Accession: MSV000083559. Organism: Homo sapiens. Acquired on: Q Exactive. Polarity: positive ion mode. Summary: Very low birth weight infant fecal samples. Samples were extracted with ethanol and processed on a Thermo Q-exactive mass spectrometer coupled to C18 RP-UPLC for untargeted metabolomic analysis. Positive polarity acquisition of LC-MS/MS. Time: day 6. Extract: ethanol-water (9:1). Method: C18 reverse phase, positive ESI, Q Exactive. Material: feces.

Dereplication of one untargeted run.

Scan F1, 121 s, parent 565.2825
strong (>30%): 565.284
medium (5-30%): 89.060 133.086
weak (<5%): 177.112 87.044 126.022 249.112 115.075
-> Ion C24H46NaO13+, likely [M+Na]+ of C24H46O13; structure open. Another ion of the same compound would help confirm this.
Annotated peaks: 87.044 C4H7O2+ | 89.060 C4H9O2+ | 115.075 C6H11O2+ | 133.086 C6H13O3+ | 177.112 C8H17O4+ | 249.112 C14H17O4+ | 565.284 C24H46NaO13+ (precursor)

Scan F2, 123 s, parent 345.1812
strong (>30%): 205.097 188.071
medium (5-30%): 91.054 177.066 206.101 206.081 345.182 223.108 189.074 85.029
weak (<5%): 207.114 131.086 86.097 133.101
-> Ion C19H25N2O4+, likely [M+H]+ of C19H24N2O4; structure open.
Candidates for C19H24N2O4 [M+H]+, with the chance of each: 0.15 CC(CC(O)c1ccccc1)NCC(O)c1ccc(O)c(C(N)=O)c1 (in silico) | 0.85 none of these
Annotated peaks: 85.029 C4H5O2+ | 86.097 C5H12N+ | 91.054 C7H7+ | 131.086 C10H11+ | 133.101 C10H13+ | 177.066 C9H9N2O2+ | 188.071 C11H10NO2+ | 205.097 C11H13N2O2+ | 206.081 C11H12NO3+ | 207.114 C11H15N2O2+ | 223.108 C11H15N2O3+ | 345.182 C19H25N2O4+ (precursor)

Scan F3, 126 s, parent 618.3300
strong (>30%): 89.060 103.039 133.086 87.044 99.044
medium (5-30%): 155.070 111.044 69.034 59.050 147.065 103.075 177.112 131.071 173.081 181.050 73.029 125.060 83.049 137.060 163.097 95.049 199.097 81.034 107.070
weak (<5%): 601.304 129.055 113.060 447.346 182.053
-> Ion C26H52NO15+, likely [M+NH4]+ of C26H48O15; structure open. Likely class: Furofurans.
Annotated peaks: 59.050 C3H7O+ | 69.034 C4H5O+ | 73.029 C3H5O2+ | 81.034 C5H5O+ | 83.049 C5H7O+ | 87.044 C4H7O2+ | 89.060 C4H9O2+ | 95.049 C6H7O+ | 99.044 C5H7O2+ | 103.039 C4H7O3+ | 103.075 C5H11O2+ | 107.070 C4H11O3+ | 111.044 C6H7O2+ | 113.060 C6H9O2+ | 125.060 C7H9O2+ | 129.055 C6H9O3+ | 131.071 C6H11O3+ | 133.086 C6H13O3+ | 137.060 C8H9O2+ | 147.065 C6H11O4+ | 155.070 C8H11O3+ | 163.097 C7H15O4+ | 173.081 C8H13O4+ | 177.112 C8H17O4+ | 181.050 C9H9O4+ | 199.097 C10H15O4+ | 601.304 C26H49O15+

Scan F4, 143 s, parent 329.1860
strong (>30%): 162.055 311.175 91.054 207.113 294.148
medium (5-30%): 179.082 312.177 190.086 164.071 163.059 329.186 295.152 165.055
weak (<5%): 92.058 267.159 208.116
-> C19H24N2O3, seen as [M+H]+. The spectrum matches labetalol, CC(CCc1ccccc1)NCC(O)c1ccc(O)c(C(N)=O)c1 (MSI level 2).
Annotated peaks: 91.054 C7H7+ benzyl/tropylium | 162.055 C9H8NO2+ | 164.071 C9H10NO2+ | 165.055 C9H9O3+ | 179.082 C9H11N2O2+ | 190.086 C11H12NO2+ | 207.113 C11H15N2O2+ | 294.148 C19H20NO2+ | 311.175 C19H23N2O2+ | 329.186 C19H25N2O3+ (precursor)

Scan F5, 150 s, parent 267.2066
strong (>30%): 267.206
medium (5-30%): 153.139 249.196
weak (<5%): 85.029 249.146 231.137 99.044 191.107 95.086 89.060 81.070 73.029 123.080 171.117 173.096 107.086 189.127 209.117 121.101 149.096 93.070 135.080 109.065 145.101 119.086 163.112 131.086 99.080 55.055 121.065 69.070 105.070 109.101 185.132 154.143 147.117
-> Tentative composition C15H27N2O2+.
Annotated peaks: 55.055 C4H7+ | 69.070 C5H9+ | 73.029 C3H5O2+ | 81.070 C6H9+ | 85.029 C4H5O2+ | 93.070 C7H9+ | 95.086 C7H11+ | 99.044 C5H7O2+ | 99.080 C6H11O+ | 105.070 C8H9+ | 107.086 C8H11+ | 109.065 C7H9O+ | 109.101 C8H13+ | 119.086 C9H11+ | 121.065 C8H9O+ | 121.101 C9H13+ | 123.080 C8H11O+ | 131.086 C10H11+ | 135.080 C9H11O+ | 145.101 C11H13+ | 147.117 C11H15+ | 149.096 C10H13O+ | 153.139 C9H17N2+ | 163.112 C11H15O+ | 171.117 C13H15+ | 185.132 C14H17+ | 189.127 C13H17O+ | 249.196 C15H25N2O+ | 267.206 C15H27N2O2+ (precursor)

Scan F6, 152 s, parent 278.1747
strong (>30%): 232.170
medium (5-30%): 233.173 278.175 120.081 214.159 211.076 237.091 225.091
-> Ion C16H24NO3+, likely [M+H]+ of C16H23NO3; structure open.
Annotated peaks: 120.081 C8H10N+ | 214.159 C15H20N+ | 232.170 C15H22NO+ | 278.175 C16H24NO3+ (precursor)

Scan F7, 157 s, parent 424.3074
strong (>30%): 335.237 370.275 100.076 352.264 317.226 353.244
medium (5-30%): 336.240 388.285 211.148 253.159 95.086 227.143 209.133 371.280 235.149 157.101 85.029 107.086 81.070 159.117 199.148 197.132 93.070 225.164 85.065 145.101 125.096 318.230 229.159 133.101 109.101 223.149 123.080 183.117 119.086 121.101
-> Ion formula C24H42NO5+; adduct and structure open. Likely class: Steroids and steroid derivatives.
Candidates, with the chance of each: 0.07 7-Ketodeoxycholic acid, CC(CCC(=O)O)C1CCC2C3C(=O)CC4CC(O)CCC4(C)C3CC(O)C12C as [M+NH4]+ | 0.06 CC(CCC(N)=O)C1CCC2C3C(O)C(O)C4CC(O)CCC4(C)C3CC(O)C12C as [M+H]+ (in silico) | 0.04 CC(CCC(=O)O)C1CCC2C3C(CC(O)C12C)C1(C)CCC(O)CC1CC3(N)O as [M+H]+ | 0.83 none of these
Annotated peaks: 81.070 C6H9+ | 85.029 C4H5O2+ | 85.065 C5H9O+ | 93.070 C7H9+ | 95.086 C7H11+ | 100.076 C5H10NO+ | 107.086 C8H11+ | 109.101 C8H13+ | 119.086 C9H11+ | 121.101 C9H13+ | 123.080 C8H11O+ | 125.096 C8H13O+ | 133.101 C10H13+ | 145.101 C11H13+ | 157.101 C12H13+ | 159.117 C12H15+ | 183.117 C14H15+ | 197.132 C15H17+ | 199.148 C15H19+ | 209.133 C16H17+ | 211.148 C16H19+ | 223.149 C17H19+ | 225.164 C17H21+ | 227.143 C16H19O+ | 229.159 C16H21O+ | 335.237 C24H31O+ | 352.264 C24H34NO+ | 370.275 C24H36NO2+ | 388.285 C24H38NO3+

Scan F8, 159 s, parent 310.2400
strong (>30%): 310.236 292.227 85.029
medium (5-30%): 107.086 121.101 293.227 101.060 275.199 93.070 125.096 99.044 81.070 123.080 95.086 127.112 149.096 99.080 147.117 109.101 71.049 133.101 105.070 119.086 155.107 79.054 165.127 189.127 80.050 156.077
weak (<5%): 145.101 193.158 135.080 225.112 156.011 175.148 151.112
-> Ion formula C18H32NO3+; adduct and structure open.
Annotated peaks: 71.049 C4H7O+ | 79.054 C6H7+ | 80.050 C5H6N+ | 81.070 C6H9+ | 85.029 C4H5O2+ | 93.070 C7H9+ | 95.086 C7H11+ | 99.044 C5H7O2+ | 99.080 C6H11O+ | 101.060 C5H9O2+ | 105.070 C8H9+ | 107.086 C8H11+ | 109.101 C8H13+ | 119.086 C9H11+ | 121.101 C9H13+ | 123.080 C8H11O+ | 125.096 C8H13O+ | 127.112 C8H15O+ | 133.101 C10H13+ | 135.080 C9H11O+ | 145.101 C11H13+ | 147.117 C11H15+ | 149.096 C10H13O+ | 151.112 C10H15O+ | 155.107 C9H15O2+ | 165.127 C11H17O+ | 175.148 C13H19+ | 193.158 C13H21O+ | 275.199 C18H27O2+ | 292.227 C18H30NO2+ | 310.236 C18H32NO3+ (precursor)
